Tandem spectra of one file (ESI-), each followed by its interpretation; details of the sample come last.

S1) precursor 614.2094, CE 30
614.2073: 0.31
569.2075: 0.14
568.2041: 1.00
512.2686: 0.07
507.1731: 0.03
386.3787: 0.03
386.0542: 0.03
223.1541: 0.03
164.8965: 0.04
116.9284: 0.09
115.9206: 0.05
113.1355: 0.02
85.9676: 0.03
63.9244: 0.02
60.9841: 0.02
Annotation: Unassigned. Observed at 10.5 min.

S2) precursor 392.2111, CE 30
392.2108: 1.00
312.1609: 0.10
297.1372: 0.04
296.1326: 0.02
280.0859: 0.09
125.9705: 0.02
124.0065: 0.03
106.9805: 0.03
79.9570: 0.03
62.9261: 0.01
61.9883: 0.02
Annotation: Composition C18H34NO6S-; not identified further. (p = 0.97). Observed at 10.5 min.
Annotated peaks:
  106.9805 C2H3O3S-
  124.0065 C2H6NO3S-
  280.0859 C10H18NO6S-
  296.1326 C15H22NO3S-
  297.1372 C12H25O6S-
  392.2108 C18H34NO6S- (precursor)

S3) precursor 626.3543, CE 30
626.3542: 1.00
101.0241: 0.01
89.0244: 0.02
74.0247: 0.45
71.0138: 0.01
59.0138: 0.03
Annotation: Likely formula C32H53NO11 ([M-H]-, ion C32H52NO11-). (p = 0.98). Observed at 10.5 min.
Annotated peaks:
  59.0138 C2H3O2-
  74.0247 C2H4NO2-
  626.3542 C32H52NO11- (precursor)

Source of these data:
Acquired on: Thermo Scientific Q Exactive Plus
Repository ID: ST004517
